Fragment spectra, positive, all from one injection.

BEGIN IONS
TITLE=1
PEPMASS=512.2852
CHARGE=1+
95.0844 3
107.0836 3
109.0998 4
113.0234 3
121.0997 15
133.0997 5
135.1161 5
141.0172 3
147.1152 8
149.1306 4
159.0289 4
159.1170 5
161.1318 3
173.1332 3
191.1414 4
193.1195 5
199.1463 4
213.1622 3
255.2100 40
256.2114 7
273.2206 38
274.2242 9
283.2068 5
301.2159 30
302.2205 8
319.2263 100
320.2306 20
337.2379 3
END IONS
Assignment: The ion is C26H42NO9+. Confidence 0.91. tR 297 s.
Annotated peaks: 109.0998 = C8H13+; 121.0997 = C9H13+; 133.0997 = C10H13+; 135.1161 = C10H15+; 147.1152 = C11H15+; 149.1306 = C11H17+; 255.2100 = C19H27+; 273.2206 = C19H29O+; 319.2263 = C23H29N+•

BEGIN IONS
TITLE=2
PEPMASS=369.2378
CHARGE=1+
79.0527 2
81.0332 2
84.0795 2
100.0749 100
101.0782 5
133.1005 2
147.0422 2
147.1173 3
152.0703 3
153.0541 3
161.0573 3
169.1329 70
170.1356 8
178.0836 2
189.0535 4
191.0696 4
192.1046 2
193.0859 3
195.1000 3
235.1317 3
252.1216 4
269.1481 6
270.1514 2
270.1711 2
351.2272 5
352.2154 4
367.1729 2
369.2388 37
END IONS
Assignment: Best ion formula, uncertain: C19H33N2O5+. Confidence 0.90. tR 190 s.
Annotated peaks: 100.0749 = C5H10NO+; 169.1329 = C9H17N2O+; 189.0535 = C11H9O3+ loss of C8H24N2O2; 252.1216 = C13H18NO4+ loss of C6H15NO; 269.1481 = C13H21N2O4+ loss of C6H12O; 369.2388 = C19H33N2O5+ precursor

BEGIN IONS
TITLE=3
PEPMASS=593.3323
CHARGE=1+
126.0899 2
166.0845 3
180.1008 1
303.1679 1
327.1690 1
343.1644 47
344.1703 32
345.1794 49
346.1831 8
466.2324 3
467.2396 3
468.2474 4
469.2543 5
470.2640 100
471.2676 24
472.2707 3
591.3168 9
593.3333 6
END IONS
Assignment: C33H45N4O6+; most likely C33H44N4O6 as [M+H]+. No structure assigned. Class: Tetrapyrroles and derivatives. Confidence 0.99. tR 247 s.
Annotated peaks: 344.1703 = C19H24N2O4+•; 345.1794 = C19H25N2O4+; 469.2543 = C28H37O6+ loss of C5H8N4; 470.2640 = C31H36NO3+ loss of C2H9N3O3; 593.3333 = C33H45N4O6+ precursor
Candidates for C33H44N4O6 [M+H]+, with the chance of each: 49% Urobilinogen, CCC1=C(C)C(Cc2[nH]c(Cc3[nH]c(CC4NC(=O)C(C)=C4CC)c(C)c3CCC(=O)O)c(CCC(=O)O)c2C)NC1=O; 3% CCC1=C(C)C(Cc2[nH]c(Cc3[nH]c(CC4NC(=O)C(CC)=C4C)c(C)c3CCC(=O)O)c(CCC(=O)O)c2C)NC1=O; 3% CCC=C(C)C(Cc1[nH]c(C=C2N=C(CC3NC(=O)C(C)=C3CC)C(C)=C2CCC(=O)O)c(CCC(=O)O)c1C)NC=O; 45% none of these

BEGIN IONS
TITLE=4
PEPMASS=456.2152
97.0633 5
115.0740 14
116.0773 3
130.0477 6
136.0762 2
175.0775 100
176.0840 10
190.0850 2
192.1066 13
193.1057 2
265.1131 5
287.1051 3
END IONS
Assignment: Unknown. tR 97 s.

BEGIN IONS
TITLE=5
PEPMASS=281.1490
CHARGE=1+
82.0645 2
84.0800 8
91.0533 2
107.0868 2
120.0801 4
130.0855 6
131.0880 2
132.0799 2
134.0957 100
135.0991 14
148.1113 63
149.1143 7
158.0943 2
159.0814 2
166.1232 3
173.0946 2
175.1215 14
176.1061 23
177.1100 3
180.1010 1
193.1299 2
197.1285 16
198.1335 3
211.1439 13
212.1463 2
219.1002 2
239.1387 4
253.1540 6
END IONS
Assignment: The ion is C14H21N2O4+. Class: Carboxylic acids and derivatives. Confidence 0.98. tR 214 s.
Annotated peaks: 84.0800 = C5H10N+ loss of C9H11NO4; 120.0801 = C8H10N+ loss of C6H11NO4; 130.0855 = C6H12NO2+ loss of C8H9NO2; 134.0957 = C9H12N+ loss of C5H9NO4; 148.1113 = C10H14N+ loss of C4H7NO4; 175.1215 = C11H15N2+ loss of C3H6O4; 176.1061 = C11H14NO+ loss of C3H7NO3; 253.1540 = C13H21N2O3+ loss of CO
Candidates for C14H20N2O4 [M+H]+, with the chance of each: 14% CC(=O)NC(CCCCn1c(C)ccc1C=O)C(=O)O (in silico); 9% CC(=O)NC1C=CC(CCC(NC(C)=O)C(=O)O)C=C1; 4% CC(=O)NC(CCCCn1cccc1C(C)=O)C(=O)O (in silico); 73% none of these

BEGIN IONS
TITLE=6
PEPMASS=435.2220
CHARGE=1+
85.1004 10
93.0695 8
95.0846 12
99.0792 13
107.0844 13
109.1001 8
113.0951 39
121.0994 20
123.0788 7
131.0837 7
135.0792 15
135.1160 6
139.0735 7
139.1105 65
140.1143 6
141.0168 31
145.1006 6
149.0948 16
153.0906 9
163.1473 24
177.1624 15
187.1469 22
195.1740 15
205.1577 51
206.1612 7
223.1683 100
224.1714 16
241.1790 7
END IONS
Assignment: C20H35O10+; most likely C20H34O10 as [M+H]+. No structure assigned. Confidence 0.91. tR 239 s.
Annotated peaks: 85.1004 = C6H13+; 93.0695 = C7H9+; 95.0846 = C7H11+; 99.0792 = C6H11O+; 107.0844 = C8H11+; 109.1001 = C8H13+; 113.0951 = C7H13O+; 121.0994 = C9H13+; 123.0788 = C8H11O+; 131.0837 = C10H11+; 135.0792 = C9H11O+; 135.1160 = C10H15+; 139.0735 = C8H11O2+; 139.1105 = C9H15O+; 141.0168 = C6H5O4+; 145.1006 = C11H13+; 149.0948 = C10H13O+; 153.0906 = C9H13O2+; 163.1473 = C12H19+; 177.1624 = C13H21+; 187.1469 = C14H19+; 205.1577 = C14H21O+; 223.1683 = C14H23O2+; 241.1790 = C14H25O3+ loss of C6H10O7

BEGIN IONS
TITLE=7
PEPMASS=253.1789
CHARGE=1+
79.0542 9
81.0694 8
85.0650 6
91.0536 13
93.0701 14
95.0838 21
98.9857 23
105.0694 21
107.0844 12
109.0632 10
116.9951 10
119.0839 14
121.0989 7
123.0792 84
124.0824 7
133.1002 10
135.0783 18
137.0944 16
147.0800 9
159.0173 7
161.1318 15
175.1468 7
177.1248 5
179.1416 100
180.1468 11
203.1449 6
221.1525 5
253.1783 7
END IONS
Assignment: C15H25O3+; most likely C15H24O3 as [M+H]+. No structure assigned. Confidence 0.93. tR 339 s.
Annotated peaks: 79.0542 = C6H7+ loss of C9H18O3; 81.0694 = C6H9+ loss of C9H16O3; 85.0650 = C5H9O+ loss of C10H16O2; 91.0536 = C7H7+ loss of C8H18O3; 93.0701 = C7H9+ loss of C8H16O3; 105.0694 = C8H9+ loss of C7H16O3; 107.0844 = C8H11+ loss of C7H14O3; 109.0632 = C7H9O+ loss of C8H16O2; 119.0839 = C9H11+ loss of C6H14O3; 123.0792 = C8H11O+ loss of C7H14O2; 133.1002 = C10H13+ loss of C5H12O3; 137.0944 = C9H13O+ loss of C6H12O2; 161.1318 = C12H17+ loss of C3H8O3; 175.1468 = C13H19+ loss of C2H6O3; 179.1416 = C12H19O+ loss of C3H6O2; 221.1525 = C14H21O2+ loss of CH4O; 253.1783 = C15H25O3+ precursor
Candidates for C15H24O3 [M+H]+, with the chance of each: 28% methyl 3-(3,4-dimethyl-5-pentylfuran-2-yl)propanoate, CCCCCc1oc(CCC(=O)OC)c(C)c1C; 7% methyl 2-(2-heptylidene-3-oxocyclopentyl)acetate, CCCCCCC=C1C(=O)CCC1CC(=O)OC; 4% methyl 7-(2-ethyl-5-oxocyclopenten-1-yl)heptanoate, CCC1=C(CCCCCCC(=O)OC)C(=O)CC1; 4% CCC=CCC1C(=O)CCC1CCCC(=O)OC; 57% none of these

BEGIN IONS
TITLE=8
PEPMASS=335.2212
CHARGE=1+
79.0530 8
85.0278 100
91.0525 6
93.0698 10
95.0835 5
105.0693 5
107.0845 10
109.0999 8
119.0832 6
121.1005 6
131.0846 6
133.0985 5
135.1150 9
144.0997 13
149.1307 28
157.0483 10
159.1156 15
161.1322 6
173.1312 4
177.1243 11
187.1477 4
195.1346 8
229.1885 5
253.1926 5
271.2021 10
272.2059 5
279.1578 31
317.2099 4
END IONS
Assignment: The ion is C20H31O4+. Confidence 1.00. tR 268 s.
Annotated peaks: 79.0530 = C6H7+; 85.0278 = C4H5O2+; 93.0698 = C7H9+; 105.0693 = C8H9+; 107.0845 = C8H11+; 109.0999 = C8H13+; 121.1005 = C9H13+; 131.0846 = C10H11+; 135.1150 = C10H15+; 149.1307 = C11H17+ loss of C9H14O4; 157.0483 = C7H9O4+ loss of C13H22; 159.1156 = C12H15+ loss of C8H16O4; 173.1312 = C13H17+ loss of C7H14O4; 187.1477 = C14H19+ loss of C6H12O4; 253.1926 = C19H25+ loss of CH6O4; 271.2021 = C19H27O+ loss of CH2O2 + H2O; 279.1578 = C16H23O4+ loss of C4H8; 317.2099 = C20H29O3+ loss of H2O

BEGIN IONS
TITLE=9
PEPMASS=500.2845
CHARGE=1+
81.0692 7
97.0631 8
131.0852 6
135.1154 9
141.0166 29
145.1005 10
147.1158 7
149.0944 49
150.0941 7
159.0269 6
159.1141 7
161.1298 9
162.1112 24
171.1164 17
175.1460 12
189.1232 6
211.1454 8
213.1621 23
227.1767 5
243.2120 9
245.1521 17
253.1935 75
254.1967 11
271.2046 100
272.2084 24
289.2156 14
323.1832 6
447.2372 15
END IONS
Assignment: The ion is C25H42NO9+. Confidence 0.98. tR 245 s.
Annotated peaks: 81.0692 = C6H9+; 97.0631 = C6H9O+; 131.0852 = C10H11+; 135.1154 = C10H15+; 141.0166 = C6H5O4+; 145.1005 = C11H13+; 147.1158 = C11H15+; 149.0944 = C10H13O+; 159.0269 = C6H7O5+; 162.1112 = C7H16NO3+; 171.1164 = C13H15+; 175.1460 = C13H19+; 211.1454 = C16H19+; 213.1621 = C16H21+; 227.1767 = C17H23+; 245.1521 = C16H21O2+; 253.1935 = C19H25+; 271.2046 = C19H27O+; 289.2156 = C19H29O2+; 323.1832 = C18H27O5+ loss of C7H15NO4

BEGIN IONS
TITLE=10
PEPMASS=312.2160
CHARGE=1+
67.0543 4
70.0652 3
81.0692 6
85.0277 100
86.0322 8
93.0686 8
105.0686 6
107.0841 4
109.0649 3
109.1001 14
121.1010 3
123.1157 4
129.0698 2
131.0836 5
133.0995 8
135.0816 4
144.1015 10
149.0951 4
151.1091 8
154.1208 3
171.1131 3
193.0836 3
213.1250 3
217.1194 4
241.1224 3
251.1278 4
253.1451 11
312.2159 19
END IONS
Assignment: The ion is C17H30NO4+. Class: Fatty Acyls. Confidence 1.00. tR 250 s.
Annotated peaks: 67.0543 = C5H7+; 81.0692 = C6H9+; 85.0277 = C4H5O2+; 93.0686 = C7H9+; 105.0686 = C8H9+; 107.0841 = C8H11+; 109.1001 = C8H13+; 131.0836 = C10H11+ loss of C7H19NO4; 133.0995 = C10H13+ loss of C7H17NO4; 144.1015 = C7H14NO2+ loss of C10H16O2; 312.2159 = C17H30NO4+ precursor

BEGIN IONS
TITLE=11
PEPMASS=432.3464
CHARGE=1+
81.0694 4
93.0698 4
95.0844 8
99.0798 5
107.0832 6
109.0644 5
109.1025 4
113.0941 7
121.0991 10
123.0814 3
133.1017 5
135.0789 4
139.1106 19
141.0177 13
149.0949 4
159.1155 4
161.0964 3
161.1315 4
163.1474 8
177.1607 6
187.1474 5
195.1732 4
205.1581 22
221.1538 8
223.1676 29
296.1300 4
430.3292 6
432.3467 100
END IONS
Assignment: The ion is C27H46NO3+. Confidence 0.91. tR 237 s.
Annotated peaks: 81.0694 = C6H9+; 93.0698 = C7H9+; 95.0844 = C7H11+; 99.0798 = C6H11O+; 109.0644 = C7H9O+; 135.0789 = C9H11O+; 139.1106 = C9H15O+; 149.0949 = C10H13O+; 159.1155 = C12H15+; 161.1315 = C12H17+; 163.1474 = C12H19+; 187.1474 = C14H19+; 195.1732 = C13H23O+; 205.1581 = C14H21O+; 223.1676 = C14H23O2+; 432.3467 = C27H46NO3+ precursor

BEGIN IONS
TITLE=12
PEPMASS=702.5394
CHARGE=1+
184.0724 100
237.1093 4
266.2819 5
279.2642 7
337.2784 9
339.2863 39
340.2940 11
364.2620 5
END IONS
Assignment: The ion is C39H77NO7P+. Class: Glycerophospholipids. Confidence 0.96. tR 494 s.
Annotated peaks: 184.0724 = C5H15NO4P+; 237.1093 = C13H17O4+; 266.2819 = C18H36N+; 339.2863 = C21H39O3+; 364.2620 = C25H34NO+

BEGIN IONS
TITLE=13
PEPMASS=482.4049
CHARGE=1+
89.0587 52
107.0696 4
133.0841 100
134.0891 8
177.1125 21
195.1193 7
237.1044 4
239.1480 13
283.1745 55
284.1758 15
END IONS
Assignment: The ion is C25H56NO7+. Class: Organooxygen compounds. Confidence 0.96. tR 448 s.
Annotated peaks: 107.0696 = C4H11O3+; 239.1480 = C10H23O6+; 283.1745 = C12H27O7+ loss of C13H29N

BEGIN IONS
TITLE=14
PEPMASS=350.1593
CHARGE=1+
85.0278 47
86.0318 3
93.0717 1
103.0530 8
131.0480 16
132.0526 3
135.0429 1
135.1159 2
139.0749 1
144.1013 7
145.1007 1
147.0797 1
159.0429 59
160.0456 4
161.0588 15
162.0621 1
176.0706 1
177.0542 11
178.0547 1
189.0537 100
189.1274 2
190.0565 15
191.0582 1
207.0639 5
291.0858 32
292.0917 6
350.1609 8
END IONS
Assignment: The ion is C18H24NO6+. Confidence 0.92. tR 214 s.
Annotated peaks: 85.0278 = C4H5O2+; 103.0530 = C8H7+; 131.0480 = C9H7O+; 144.1013 = C7H14NO2+; 159.0429 = C10H7O2+ loss of C8H17NO4; 161.0588 = C10H9O2+ loss of C8H15NO4; 177.0542 = C10H9O3+ loss of C8H15NO3; 189.0537 = C11H9O3+ loss of C7H15NO3; 207.0639 = C11H11O4+ loss of C7H13NO2; 350.1609 = C18H24NO6+ precursor

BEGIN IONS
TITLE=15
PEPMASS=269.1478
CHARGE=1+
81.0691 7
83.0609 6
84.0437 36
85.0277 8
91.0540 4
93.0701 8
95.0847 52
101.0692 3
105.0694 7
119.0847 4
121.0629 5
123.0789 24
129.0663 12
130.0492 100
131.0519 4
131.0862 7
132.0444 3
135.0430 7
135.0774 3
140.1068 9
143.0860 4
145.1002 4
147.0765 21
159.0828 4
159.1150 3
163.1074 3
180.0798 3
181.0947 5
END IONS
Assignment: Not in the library, but it fragments like FA 9:2 amide of glutamine offset by -14.0157 = -CH2. Formula C13H20N2O4, [M+H]+. Treat the relationship as a lead only. tR 184 s.
Annotated peaks: 81.0691 = C6H9+ loss of C7H12N2O4; 84.0437 = C4H6NO+ loss of C9H15NO3; 85.0277 = C4H5O2+ loss of C9H16N2O2; 91.0540 = C7H7+ loss of C6H14N2O4; 93.0701 = C7H9+ loss of C6H12N2O4; 95.0847 = C7H11+ loss of C6H10N2O4; 101.0692 = C4H9N2O+ loss of C9H12O3; 105.0694 = C8H9+ loss of C5H12N2O4; 119.0847 = C9H11+ loss of C4H10N2O4; 123.0789 = C8H11O+ loss of C5H10N2O3; 130.0492 = C5H8NO3+ loss of C8H13NO; 140.1068 = C8H14NO+ loss of C5H7NO3; 145.1002 = C11H13+ loss of C2H8N2O4

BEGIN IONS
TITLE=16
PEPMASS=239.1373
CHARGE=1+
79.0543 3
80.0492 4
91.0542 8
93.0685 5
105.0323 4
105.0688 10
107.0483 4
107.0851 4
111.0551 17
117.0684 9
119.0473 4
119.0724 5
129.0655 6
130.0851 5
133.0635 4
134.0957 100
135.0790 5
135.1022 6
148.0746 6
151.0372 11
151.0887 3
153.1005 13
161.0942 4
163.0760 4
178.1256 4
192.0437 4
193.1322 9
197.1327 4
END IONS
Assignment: The ion is C12H19N2O3+. Confidence 0.98. tR 201 s.
Annotated peaks: 91.0542 = C7H7+ loss of C5H12N2O3; 93.0685 = C7H9+ loss of C5H10N2O3; 105.0323 = C7H5O+ loss of C5H14N2O2; 105.0688 = C8H9+ loss of C4H10N2O3; 107.0483 = C7H7O+ loss of C5H12N2O2; 107.0851 = C8H11+ loss of C4H8N2O3; 111.0551 = C5H7N2O+ loss of C7H12O2; 117.0684 = C9H9+ loss of C3H10N2O3; 119.0473 = C8H7O+ loss of C4H12N2O2; 129.0655 = C5H9N2O2+ loss of C7H10O; 130.0851 = C6H12NO2+ loss of C6H7NO; 133.0635 = C9H9O+ loss of C3H10N2O2; 134.0957 = C9H12N+ loss of C3H7NO3; 135.0790 = C9H11O+ loss of C3H8N2O2; 148.0746 = C9H10NO+ loss of C3H9NO2; 151.0372 = C8H7O3+ loss of C4H12N2; 153.1005 = C8H13N2O+ loss of C4H6O2; 193.1322 = C11H17N2O+ loss of CH2O2

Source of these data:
Organism or sample type: Homo sapiens
MS platform: maXis
Material: urine
Treatment: storage in freezer for 3 months
Dataset: Urine Storage Study 5.16.22
Tags: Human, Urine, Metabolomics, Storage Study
